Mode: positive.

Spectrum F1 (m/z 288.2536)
strong (>30%): 106.0863 [C4H12NO2+] 88.0758 [C4H10NO+]
medium (5-30%): 227.2007 [C14H27O2+] 85.1013 [C6H13+] 270.2792
-> Lauryl diethanolamide, CCCCCCCCCCCC(=O)N(CCO)CCO or a close isomer (C16H33NO3, [M+H]+). RT = 9.2 min.
Structure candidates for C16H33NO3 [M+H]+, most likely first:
0.16 Lauryl diethanolamide, CCCCCCCCCCCC(=O)N(CCO)CCO
0.84 not listed

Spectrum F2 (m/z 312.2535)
strong (>30%): 277.2164 [C18H29O2+] 210.1207 238.1154 295.2268 [C18H31O3+] 294.2428 [C18H32NO2+]
medium (5-30%): 209.1176 95.0493 [C6H7O+] 237.1120 95.0856 [C7H11+] 235.2051 [C16H27O+] 81.0702 [C6H9+] 256.1263 294.1785 121.1011 [C9H13+] 123.0415 109.1014 [C8H13+] 119.0859 [C9H11+]
weak (<5%): 97.0649 [C6H9O+]
-> Composition C18H34NO3+; not identified further. RT = 9.2 min

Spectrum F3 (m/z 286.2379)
strong (>30%): 230.2117 [C13H28NO2+] 269.2112 [C16H29O3+] 177.1638 [C13H21+] 195.1744 [C13H23O+] 212.2009 [C13H26NO+] 95.0856 [C7H11+]
medium (5-30%): 210.1854 [C13H24NO+] 97.1013 [C7H13+] 109.1012 [C8H13+] 81.0701 [C6H9+] 83.0857 [C6H11+] 121.1012 [C9H13+] 213.1850 [C13H25O2+] 175.1481 [C13H19+] 135.1168 [C10H15+] 97.0648 [C6H9O+] 107.0856 [C8H11+] 111.0805 [C7H11O+]
-> Composition C16H32NO3+; not identified further. RT = 9.3 min

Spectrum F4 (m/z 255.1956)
strong (>30%): 237.1851 [C15H25O2+] 109.1012 [C8H13+] 191.1794 [C14H23+] 219.1746 [C15H23O+] 121.1012 [C9H13+] 107.0855 [C8H11+] 95.0856 [C7H11+]
medium (5-30%): 137.0961 [C9H13O+] 179.1430 [C12H19O+] 135.1168 [C10H15+] 177.1638 [C13H21+] 161.1324 [C12H17+] 151.1117 [C10H15O+] 113.0597 [C6H9O2+] 177.1277 [C12H17O+] 123.0805 123.1168 [C9H15+] 175.1481 [C13H19+]
-> Composition C15H27O3+; not identified further. RT = 9.3 min

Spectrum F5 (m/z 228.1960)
strong (>30%): 95.0856 [C7H11+] 175.1482 [C13H19+] 109.1013 [C8H13+] 81.0701 [C6H9+] 83.0857 [C6H11+] 193.1588 [C13H21O+]
medium (5-30%): 97.1012 [C7H13+] 133.1012 [C10H13+] 119.0856 [C9H11+] 228.1960 [C13H26NO2+ (precursor)] 93.0700 [C7H9+] 151.1482 [C11H19+] 147.1169 [C11H15+] 111.0805 [C7H11O+] 211.1694 [C13H23O2+] 97.0649 [C6H9O+] 123.1168 [C9H15+] 137.0962
-> Composition C13H26NO2+; not identified further. RT = 9.4 min

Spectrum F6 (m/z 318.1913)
strong (>30%): 113.0597 [C6H9O2+]
medium (5-30%): 97.0648 [C6H9O+] 101.0598 [C5H9O2+] 99.0441 [C5H7O2+] 183.1743 [C12H23O+] 95.0857 [C7H11+] 169.0862 [C9H13O3+] 111.0440 [C6H7O2+] 123.0805 81.0700 [C6H9+] 137.0959 [C9H13O+] 115.0755 [C6H11O2+] 109.0649 [C7H9O+] 129.0546 [C6H9O3+] 109.1013 [C8H13+]
weak (<5%): 155.1071 [C9H15O2+] 111.0805 [C7H11O+] 157.0860
-> Composition C15H28NO6+; not identified further. RT = 9.4 min

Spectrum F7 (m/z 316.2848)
strong (>30%): 81.0701 [C6H9+] 95.0856 [C7H11+] 83.0857 [C6H11+] 245.2266 [C18H29+] 263.2370 [C18H31O+] 97.1013 [C7H13+] 109.1013 [C8H13+] 123.1169 [C9H15+] 298.2752 [C18H36NO2+] 299.2580 [C18H35O3+] 133.1012 [C10H13+] 155.1431 [C10H19O+] 111.1168 [C8H15+] 141.1275 [C9H17O+] 107.0856 [C8H11+] 147.1169 [C11H15+]
medium (5-30%): 119.0857 [C9H11+] 161.1325 [C12H17+]
-> Composition C18H38NO3+; not identified further. RT = 9.5 min

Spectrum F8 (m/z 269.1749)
strong (>30%): 195.1379 [C12H19O2+]
medium (5-30%): 109.1012 [C8H13+] 269.1745 [C15H25O4+ (precursor)] 139.0753 [C8H11O2+] 149.1326 [C11H17+] 135.0804 [C9H11O+] 137.0962 [C9H13O+] 151.1480 [C11H19+] 167.1431 [C11H19O+] 191.1431 [C13H19O+] 193.1587 [C13H21O+] 95.0855 [C7H11+] 123.0417 251.2013 181.0833 237.1489 [C14H21O3+] 123.0803
weak (<5%): 175.1484 [C13H19+]
-> Composition C15H25O4+; not identified further. RT = 9.8 min

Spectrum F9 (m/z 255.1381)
strong (>30%): 105.0336 [C7H5O+] 255.1395 [C17H19O2+ (precursor)] 209.1327 [C16H17+] 237.1278 [C17H17O+]
medium (5-30%): 222.1037 [C16H14O+•] 227.1433 [C16H19O+] 159.0806 [C11H11O+] 115.0542 [C9H7+] 91.0543 [C7H7+] 194.1090 [C15H14+•] 199.0755 [C13H11O2+] 131.0855 [C10H11+] 237.1846 109.1014 [C8H13+] 95.0855 [C7H11+] 137.0961 [C9H13O+] 149.0960 [C10H13O+] 95.0491 [C6H7O+]
-> Composition C17H19O2+; not identified further. RT = 9.9 min

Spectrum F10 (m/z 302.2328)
strong (>30%): 113.0597 [C6H9O2+] 131.0703 [C6H11O3+] 85.0649 [C5H9O+]
medium (5-30%): 95.0855 [C7H11+] 81.0701 [C6H9+] 95.0492 [C6H7O+] 285.2061 [C16H29O4+] 137.1326 [C10H17+] 99.0440 [C5H7O2+] 267.1965 [C16H27O3+] 167.1065 155.1434 [C10H19O+] 123.0804 101.0598 [C5H9O2+] 97.0651 [C6H9O+]
weak (<5%): 121.1013 [C9H13+] 209.1170 109.1014 [C8H13+]
-> Composition C16H32NO4+; not identified further. RT = 10.0 min

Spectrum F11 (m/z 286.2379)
strong (>30%): 254.2115 [C15H28NO2+]
medium (5-30%): 208.2061 [C14H26N+] 95.0855 [C7H11+] 191.1795 [C14H23+] 109.1012 [C8H13+] 135.1169 [C10H15+] 209.1901 [C14H25O+] 121.1013 [C9H13+] 81.0700 [C6H9+] 152.1433 [C10H18N+]
weak (<5%): 236.2008 [C15H26NO+] 123.1168 [C9H15+] 107.0855 [C8H11+] 149.1323 [C11H17+] 138.1276 [C9H16N+] 97.1013 83.0857 251.2004
-> Composition C16H32NO3+; not identified further. RT = 10.0 min

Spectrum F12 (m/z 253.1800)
strong (>30%): 197.1172 [C11H17O3+]
medium (5-30%): 165.0911 [C10H13O2+] 239.1643 [C14H23O3+] 147.0805 183.1017 [C10H15O3+] 119.0856 [C9H11+]
weak (<5%): 123.0416 137.0962 [C9H13O+] 253.1801 [C15H25O3+ (precursor)] 141.0546 109.1013 195.1001 221.1539 179.0680 137.0577
-> C15H25O3+; most likely C15H24O3 as [M+H]+. No structure assigned. RT = 10.1 min

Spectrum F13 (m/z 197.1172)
strong (>30%): 197.1170 [C11H17O3+ (precursor)] 109.1013 [C8H13+] 137.0961 [C9H13O+] 123.0804 119.0856 [C9H11+] 147.0803 [C10H11O+] 139.0752 [C8H11O2+] 95.0856 [C7H11+] 121.1012 [C9H13+] 183.1015 [C10H15O3+] 97.0649 [C6H9O+]
medium (5-30%): 179.1065 [C11H15O2+] 91.0574 141.0543 [C7H9O3+] 165.0909 [C10H13O2+] 111.0806 [C7H11O+] 81.0700 [C6H9+] 139.1118 [C9H15O+]
-> Composition C11H17O3+; not identified further. RT = 10.1 min

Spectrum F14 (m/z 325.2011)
strong (>30%): 237.1122 [C13H17O4+] 209.1173 [C12H17O3+]
medium (5-30%): 269.1383 [C14H21O5+] 293.1747 [C17H25O4+] 153.0546 [C8H9O3+] 325.2004 [C18H29O5+ (precursor)] 191.1066 [C12H15O2+]
weak (<5%): 181.0496 [C9H9O4+] 111.0441 [C6H7O2+] 251.1273 219.1016 115.0390 181.1221
-> Best ion formula, uncertain: C18H29O5+. RT = 10.1 min

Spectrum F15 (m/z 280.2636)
strong (>30%): 95.0855 [C7H11+] 81.0701 [C6H9+] 109.1011 [C8H13+] 263.2371 [C18H31O+] 245.2265 [C18H29+] 280.2622 [C18H34NO+ (precursor)] 83.0857 [C6H11+] 97.1012 [C7H13+] 133.1010 [C10H13+] 123.1168 [C9H15+] 121.1011 [C9H13+] 93.0700 [C7H9+] 147.1167 [C11H15+]
medium (5-30%): 161.1322 107.0855 [C8H11+] 119.0856 [C9H11+] 135.1170 [C10H15+] 175.1479
-> Composition C18H34NO+; not identified further. RT = 10.1 min

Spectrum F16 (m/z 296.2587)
strong (>30%): 279.2321 [C18H31O2+] 127.1118 [C8H15O+] 169.1225 [C10H17O2+] 109.1013 [C8H13+] 95.0856 [C7H11+] 81.0701 [C6H9+] 135.1167 [C10H15+] 296.2587 [C18H34NO2+ (precursor)]
medium (5-30%): 261.2216 [C18H29O+] 238.1137 121.1013 [C9H13+] 153.1273 [C10H17O+] 123.1170 [C9H15+] 119.0856 [C9H11+] 93.0699 [C7H9+] 107.0856 [C8H11+] 243.2108 [C18H27+] 137.0963 [C9H13O+]
-> Composition C18H34NO2+; not identified further. RT = 10.2 min

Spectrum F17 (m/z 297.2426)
strong (>30%): 279.2319 [C18H31O2+] 109.1012 [C8H13+] 137.0961 [C9H13O+] 149.1326 [C11H17+]
medium (5-30%): 95.0856 [C7H11+] 123.1168 [C9H15+] 121.1012 [C9H13+] 233.2265 [C17H29+] 261.2214 [C18H29O+] 139.1117 [C9H15O+] 203.1796 [C15H23+] 107.0856 [C8H11+] 135.1168 [C10H15+] 137.1324 [C10H17+] 243.2109 [C18H27+] 81.0701 [C6H9+] 151.1482 [C11H19+] 111.0804 [C7H11O+]
-> C18H33O3+; most likely C18H32O3 as [M+H]+. No structure assigned. RT = 10.3 min

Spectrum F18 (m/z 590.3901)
strong (>30%): 103.0390 [C4H7O3+] 87.0442 [C4H7O2+]
medium (5-30%): 277.2164 [C18H29O2+] 131.0703 [C6H11O3+] 233.1902 [C16H25O+] 121.0648 [C8H9O+] 89.0598 [C4H9O2+] 165.0910 [C10H13O2+] 175.0966 [C8H15O4+] 133.0860 [C6H13O3+] 590.3896 [C30H56NO10+ (precursor)] 147.0652 [C6H11O4+] 147.0804 [C10H11O+] 461.2386 [C22H37O10+] 235.1167 135.0804 [C9H11O+] 209.1177 [C12H17O3+] 321.2426 [C20H33O3+]
-> C30H56NO10+; most likely C30H52O10 as [M+NH4]+. No structure assigned. Likely class: Benzene and substituted derivatives. RT = 10.4 min.
Structure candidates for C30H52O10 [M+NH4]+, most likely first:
0.18 CC(C)(C)CC(C)(C)c1ccc(OCCOCCOCCOCCOCCOCCOCCOCC(=O)O)cc1 (in silico)
0.07 CCCCCCCCc1ccc(OCCOCCOCCOCCOCCOCCOCCOCC(=O)O)cc1
0.75 not listed

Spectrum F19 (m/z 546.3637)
strong (>30%): 103.0390 [C4H7O3+] 87.0442 [C4H7O2+] 131.0703 [C6H11O3+]
medium (5-30%): 417.2125 [C20H33O9+] 121.0648 [C8H9O+] 277.2165 [C18H29O2+] 175.0966 [C8H15O4+] 165.0911 [C10H13O2+] 89.0598 [C4H9O2+] 233.1904 [C16H25O+] 546.3630 [C28H52NO9+ (precursor)] 285.1700 [C15H25O5+] 133.0860 [C6H13O3+] 147.0654 [C6H11O4+] 209.1173 [C12H17O3+] 179.1069 [C11H15O2+] 135.0806 [C9H11O+] 147.0801 [C10H11O+]
-> C28H52NO9+; most likely C28H48O9 as [M+NH4]+. No structure assigned. RT = 10.4 min.
Structure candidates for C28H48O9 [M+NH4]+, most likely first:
0.22 CC(C)(C)CC(C)(C)c1ccc(OCCOCCOCCOCCOCCOCCOCC(=O)O)cc1 (in silico)
0.06 CCCCCCCCc1ccc(OCCOCCOCCOCCOCCOCCOCC(=O)O)cc1
0.72 not listed

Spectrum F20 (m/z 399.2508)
strong (>30%): 199.0730 [C6H16O5P+] 299.1620 [C12H28O6P+ from *OP(=O)(OCCOCCCC)OCCOCCCC] 101.0962 [C6H13O+ from *CCOCCCC]
medium (5-30%): 83.0857 [C6H11+] 98.9842 [H4O4P+] 143.0105 [C2H8O5P+] 399.2505 [C18H40O7P+ (precursor)] 124.9999 [C2H6O4P+]
weak (<5%): 243.0995 [C8H20O6P+] 225.0888 [C8H18O5P+]
-> Level 2: Tri(butoxyethyl)phosphate | C18H39O7P | [M+H]+ | CCCCOCCOP(=O)(OCCOCCCC)OCCOCCCC. RT = 10.4 min

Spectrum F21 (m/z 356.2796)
strong (>30%): 227.1280 [C12H19O4+] 121.0649 [C8H9O+] 165.0912 [C10H13O2+]
medium (5-30%): 89.0598 320.2562 133.0860 139.0754 [C8H11O2+] 93.0700 [C7H9+]
weak (<5%): 209.1175 147.0805 183.1019
-> Composition C20H38NO4+; not identified further. RT = 10.4 min

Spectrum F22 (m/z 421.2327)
strong (>30%): 421.2328 [C18H39NaO7P+ (precursor)] 146.9818 [C2H5NaO4P+]
medium (5-30%): 321.1438 [C12H27NaO6P+] 221.0551 [C6H15NaO5P+] 203.0443 [C6H13NaO4P+]
weak (<5%): 141.0886 [C6H14NaO2+]
-> C18H39NaO7P+; most likely C18H39O7P as [M+Na]+. No structure assigned. Likely class: Organic phosphoric acids and derivatives. RT = 10.5 min.
Structure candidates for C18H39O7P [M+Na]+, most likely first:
0.17 Tri(butoxyethyl)phosphate, CCCCOCCOP(=O)(OCCOCCCC)OCCOCCCC
0.83 not listed

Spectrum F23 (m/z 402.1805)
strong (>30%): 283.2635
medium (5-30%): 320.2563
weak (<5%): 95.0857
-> Not annotated. RT = 10.5 min

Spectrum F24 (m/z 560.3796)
strong (>30%): 117.0547 [C5H9O3+]
medium (5-30%): 560.3796 [C29H54NO9+ (precursor)] 277.2164 [C18H29O2+] 233.1902 [C16H25O+] 161.0810 [C7H13O4+] 121.0648 [C8H9O+] 165.0911 [C10H13O2+] 87.0442 [C4H7O2+] 147.0805 [C10H11O+]
weak (<5%): 89.0598 209.1174 321.2429 133.0860 131.0703 431.2278 249.1331
-> C29H54NO9+; most likely C29H50O9 as [M+NH4]+. No structure assigned. RT = 10.7 min.
Structure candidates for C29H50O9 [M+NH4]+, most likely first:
0.22 COC(=O)COCCOCCOCCOCCOCCOCCOc1ccc(C(C)(C)CC(C)(C)C)cc1 (in silico)
0.04 CCCCCCCCc1ccc(OCCOCCOCCOCCOCCOCCOCC(=O)OC)cc1
0.74 not listed

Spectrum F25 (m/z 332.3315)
strong (>30%): 332.3314 [C23H42N+ (precursor)] 91.0543 [C7H7+]
medium (5-30%): 240.2687 [C16H34N+]
weak (<5%): 97.0648 123.0803 169.0856 101.0598 95.0859 119.0857 109.0646
-> Benzyl-dimethyl-tetradecylammonium, CCCCCCCCCCCCCC[N+](C)(C)Cc1ccccc1 or a close isomer (C23H42N, [M]+). RT = 10.7 min.
Structure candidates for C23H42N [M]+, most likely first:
0.97 Benzyl-dimethyl-tetradecylammonium, CCCCCCCCCCCCCC[N+](C)(C)Cc1ccccc1
0.03 not listed

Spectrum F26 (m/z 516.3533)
strong (>30%): 117.0546 [C5H9O3+]
medium (5-30%): 516.3524 [C27H50NO8+ (precursor)] 277.2164 [C18H29O2+] 165.0911 [C10H13O2+] 233.1902 [C16H25O+] 161.0809 [C7H13O4+] 121.0648 [C8H9O+] 387.2012 [C19H31O8+] 209.1172 [C12H17O3+] 87.0442 [C4H7O2+] 147.0804 [C10H11O+]
weak (<5%): 131.0702 133.0858 89.0597 321.2433 93.0699 405.2117 123.0805
-> C27H50NO8+; most likely C27H46O8 as [M+NH4]+. No structure assigned. RT = 10.7 min.
Structure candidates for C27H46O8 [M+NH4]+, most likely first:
0.23 COC(=O)COCCOCCOCCOCCOCCOc1ccc(C(C)(C)CC(C)(C)C)cc1 (in silico)
0.77 not listed

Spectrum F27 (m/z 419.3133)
strong (>30%): 419.3145 [C24H44NaO4+ (precursor)]
medium (5-30%): 401.3030 [C24H42NaO3+] 331.2972 [C21H40NaO+] 357.3130 [C23H42NaO+] 123.0416 [C5H8NaO2+]
weak (<5%): 197.0783 [C8H14NaO4+] 137.0571 [C6H10NaO2+] 97.0650 [C6H9O+] 361.2728 111.0054 [C3H4NaO3+] 123.0805 179.0678 [C8H12NaO3+] 271.1153 109.1012 [C8H13+] 193.0843 [C9H14NaO3+] 95.0859 345.1525 211.0950
-> C24H44NaO4+; most likely C24H44O4 as [M+Na]+. No structure assigned. RT = 10.9 min

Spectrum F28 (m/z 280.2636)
strong (>30%): 95.0855 [C7H11+] 263.2370 [C18H31O+] 81.0701 [C6H9+] 245.2265 [C18H29+] 109.1012 [C8H13+] 280.2636 [C18H34NO+ (precursor)] 83.0857 [C6H11+] 97.1012 [C7H13+] 123.1168 [C9H15+] 133.1012 [C10H13+] 121.1012 [C9H13+] 147.1168 [C11H15+]
medium (5-30%): 161.1326 135.1168 [C10H15+] 107.0855 [C8H11+] 119.0855 [C9H11+] 149.1326 [C11H17+] 93.0699 [C7H9+]
-> Composition C18H34NO+; not identified further. RT = 10.9 min

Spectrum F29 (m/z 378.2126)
strong (>30%): 97.0649 [C6H9O+] 99.0441 [C5H7O2+] 227.2006 [C14H27O2+] 123.0804 111.0805 [C7H11O+] 101.0597 [C5H9O2+] 113.0599 [C6H9O2+] 115.0752 [C6H11O2+] 95.0857 [C7H11+]
medium (5-30%): 85.0649 [C5H9O+] 131.0703 [C6H11O3+] 99.0805 [C6H11O+] 141.0912 [C8H13O2+] 87.0441 [C4H7O2+] 137.0961 [C9H13O+] 125.0596 [C7H9O2+] 95.0493 [C6H7O+] 81.0702 [C6H9+]
-> Best ion formula, uncertain: C17H32NO8+. RT = 11.0 min

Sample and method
Mass spectrometer: Q Exactive
Sample: run type: blank
Study: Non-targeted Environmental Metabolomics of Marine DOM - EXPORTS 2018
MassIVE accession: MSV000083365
